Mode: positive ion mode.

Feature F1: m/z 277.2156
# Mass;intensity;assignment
55.0544;130;C4H7+
67.0542;281;C5H7+
69.0698;199;C5H9+
79.0540;394;C6H7+
81.0697;373;C6H9+
83.0852;125;C6H11+
91.0539;119;C7H7+
93.0696;747;C7H9+
95.0853;323;C7H11+
97.1010;114;C7H13+
105.0697;128;C8H9+
107.0853;548;C8H11+
109.1009;223;C8H13+
119.0851;178;C9H11+
121.1009;619;
123.1165;152;C9H15+
133.1008;190;C10H13+
135.1165;640;C10H15+
140.0338;238;
145.1009;79;C11H13+
147.1164;178;C11H15+
149.1320;316;C11H17+
154.0493;99;
161.1321;115;C12H17+
163.1476;150;C12H19+
171.1161;89;
203.0696;204;
217.0854;137;
217.1942;87;C16H25+ loss of C2H4O2
231.0646;452;
233.0798;117;
235.1678;89;C15H23O2+ loss of C3H6
241.1945;85;C18H25+ loss of 2 H2O
259.0599;416;
259.2051;114;C18H27O+ loss of H2O
277.2159;1000;C18H29O2+ (precursor)
Interpretation: The ion is C18H29O2+. Confidence 1.00. RT 6.3 min.

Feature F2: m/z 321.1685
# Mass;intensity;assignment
62.0601;470;
81.0697;154;C6H9+
93.0695;142;C7H9+
95.0490;229;C6H7O+
95.0854;187;C7H11+
105.0694;93;C8H9+
107.0853;126;C8H11+
109.1010;107;C8H13+
119.0854;135;C9H11+
121.1008;424;
123.0437;472;C7H7O2+
133.0645;92;C9H9O+
133.1010;129;C10H13+
135.1167;113;C10H15+
141.0543;239;C7H9O3+
145.1009;319;C11H13+
161.0958;291;C11H13O+
163.1113;924;C11H15O+
175.1111;183;C12H15O+
179.1064;126;C11H15O2+
179.1425;161;C12H19O+
181.1219;623;C11H17O2+
185.1325;93;C14H17+
225.1268;165;C16H17O+ loss of C2H8O4
231.0646;212;
239.1429;220;C17H19O+ loss of CH6O4
243.1375;133;C16H19O2+ loss of C2H6O3
249.1267;152;C18H17O+ loss of H8O4
257.0806;148;
257.1531;356;C17H21O2+ loss of CH2O2 + H2O
267.1374;558;C18H19O2+ loss of 3 H2O
285.1479;721;C18H21O3+ loss of 2 H2O
303.1587;813;C18H23O4+ loss of H2O
304.1611;114;
305.2470;96;
321.1696;1000;C18H25O5+ (precursor)
Interpretation: C18H25O5+; most likely C18H24O5 as [M+H]+. No structure assigned. Confidence 0.95. RT 6.3 min.
Possible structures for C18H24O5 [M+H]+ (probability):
  CC12CCC3C(CCC4(O)C(O)C(=O)C=CC34O)C1CCC2=O, p=0.04
  Tricycloalternarene L, CC(CCC(=O)O)C1=CCC2(C)OC3=C(CC12)C(=O)CCC3O, p=0.03
  Tricycloalternarene a, CC(CCC(=O)O)C1=CCC2(C)OC3=C(CC12)C(=O)C(O)CC3, p=0.03
  not listed, p=0.90

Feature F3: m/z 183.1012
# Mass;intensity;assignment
55.0179;7;C3H3O+
55.0544;38;C4H7+
57.0336;6;C3H5O+
67.0542;17;C5H7+
73.0646;8;C4H9O+
79.0540;8;C6H7+
81.0696;10;C6H9+
83.0489;24;C5H7O+
91.0540;9;C7H7+ loss of C3H8O3
93.0332;21;C6H5O+ loss of C4H10O2
93.0696;22;C7H9+ loss of C3H6O3
95.0489;23;C6H7O+ loss of C4H8O2
95.0853;29;C7H11+ loss of C3H4O3
97.0646;12;C6H9O+ loss of C4H6O2
109.1009;16;C8H13+ loss of C2H2O3
111.0438;130;C6H7O2+ loss of C4H8O
113.9634;31;
119.0852;34;C9H11+ loss of CH2O2 + H2O
121.0644;6;C8H9O+ loss of C2H6O2
123.0437;138;C7H7O2+ loss of C3H8O
123.0800;37;C8H11O+ loss of C2H4O2
125.0594;47;C7H9O2+ loss of C3H6O
131.9739;12;
137.0958;27;C9H13O+ loss of CH2O2
139.0750;54;C8H11O2+ loss of C2H4O
141.0542;79;C7H9O3+ loss of C3H6
141.9583;7;
142.0488;9;
142.0860;6;
147.0801;19;C10H11O+ loss of 2 H2O
157.0853;6;C8H13O3+ loss of C2H2
159.9686;8;
165.0906;128;C10H13O2+ loss of H2O
166.0856;11;
167.0699;27;C9H11O3+ loss of CH4
183.1011;1000;C10H15O3+ (precursor)
Interpretation: C10H15O3+; most likely C10H14O3 as [M+H]+. No structure assigned. Confidence 0.87. RT 6.3 min.

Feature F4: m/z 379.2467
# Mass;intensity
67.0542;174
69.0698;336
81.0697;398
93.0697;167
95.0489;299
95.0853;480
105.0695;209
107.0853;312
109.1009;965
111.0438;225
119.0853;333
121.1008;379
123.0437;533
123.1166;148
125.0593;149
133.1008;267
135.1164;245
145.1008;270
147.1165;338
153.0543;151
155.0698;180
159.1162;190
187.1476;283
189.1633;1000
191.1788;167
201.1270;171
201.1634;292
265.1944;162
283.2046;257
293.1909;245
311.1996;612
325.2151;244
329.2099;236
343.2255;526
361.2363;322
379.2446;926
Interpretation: No confident match or formula. RT 6.3 min.

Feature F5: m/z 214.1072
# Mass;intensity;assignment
57.0700;130;C4H9+
81.0697;43;C6H9+
85.0646;80;C5H9O+
86.0962;65;C5H12N+
95.0854;47;C7H11+
140.0338;74;C6H6NO3+ loss of C4H10O
172.0964;1000;C8H14NO3+ loss of C2H2O
196.0964;91;C10H14NO3+ loss of H2O
214.1073;359;C10H16NO4+ (precursor)
Interpretation: C10H16NO4+; most likely C10H15NO4 as [M+H]+. No structure assigned. Confidence 0.70. RT 6.3 min.

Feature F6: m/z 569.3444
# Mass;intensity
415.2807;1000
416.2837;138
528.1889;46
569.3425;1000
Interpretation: No confident match or formula. RT 6.3 min.

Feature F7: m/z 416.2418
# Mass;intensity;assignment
81.0697;150;C6H9+
84.0442;118;C4H6NO+
85.0646;222;C5H9O+
100.0390;134;C4H6NO2+
102.0547;115;C4H8NO2+
105.0696;105;C8H9+
119.0853;106;C9H11+
120.0652;126;C4H10NO3+
126.0546;306;C6H8NO2+
143.0852;140;C11H11+
144.0652;183;C6H10NO3+
145.1009;83;C11H13+
147.1165;102;C11H15+
152.0339;107;C7H6NO3+
156.0651;81;C7H10NO3+
157.1008;201;C12H13+
159.1164;1000;C12H15+
171.1165;92;C13H15+
173.1321;212;C13H17+
175.1478;81;C13H19+
182.0807;186;C9H12NO3+
187.1477;129;C14H19+
188.0550;160;C7H10NO5+
197.1320;122;C15H17+
199.1477;355;C15H19+
200.0913;199;C9H14NO4+
217.1582;340;C15H21O+
227.1788;186;C17H23+
229.1944;126;C17H25+
245.1892;111;C17H25O+
255.1737;98;C18H23O+
273.1841;109;C18H25O2+
370.2365;144;C23H32NO3+ loss of CH2O2
372.2160;94;C22H30NO4+ loss of C2H4O
398.2305;237;C24H32NO4+ loss of H2O
416.2412;298;C24H34NO5+ (precursor)
Interpretation: C24H34NO5+; most likely C24H33NO5 as [M+H]+. No structure assigned. Confidence 0.95. RT 6.3 min.

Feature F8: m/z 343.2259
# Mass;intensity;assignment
67.0542;151;C5H7+
81.0697;98;C6H9+
95.0489;243;C6H7O+
95.0853;69;C7H11+
105.0696;61;C8H9+
107.0853;107;C8H11+
109.1010;1000;C8H13+
110.1042;48;
119.0853;100;C9H11+
123.0437;215;C7H7O2+
125.0594;59;C7H9O2+
133.1008;104;C10H13+
145.1008;130;C11H13+
147.1165;143;C11H15+
155.0699;165;C8H11O3+
157.1008;55;C12H13+
159.1163;57;C12H15+
175.1115;42;C12H15O+
183.1163;43;C14H15+
187.1477;144;C14H19+
189.1634;156;C14H21+
201.1268;50;C14H17O+
201.1633;58;C15H21+
203.1058;41;C13H15O2+
227.1421;46;C16H19O+
229.1218;41;C15H17O2+
235.1318;75;C14H19O3+
237.1269;42;
255.1373;63;C17H19O2+ loss of C5H12O
261.1479;94;C16H21O3+ loss of C6H10
283.2053;63;C20H27O+ loss of C2H4O2
287.1634;78;C18H23O3+ loss of C4H8
293.1892;100;C21H25O+ loss of CH6O2
311.1996;108;C21H27O2+ loss of CH4O
325.2149;99;C22H29O2+ loss of H2O
343.2257;380;C22H31O3+ (precursor)
Interpretation: The ion is C22H31O3+. Likely class: Prenol lipids. Confidence 1.00. RT 6.4 min.

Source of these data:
Sample origin: Alternaria
Acquired on: Q Exactive
Sample: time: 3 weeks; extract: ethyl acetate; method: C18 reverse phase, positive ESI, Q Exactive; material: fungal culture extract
Study: Chemical and Genetic Fungal Diversity
Tags: LCMS, ALTERNARIA
MassIVE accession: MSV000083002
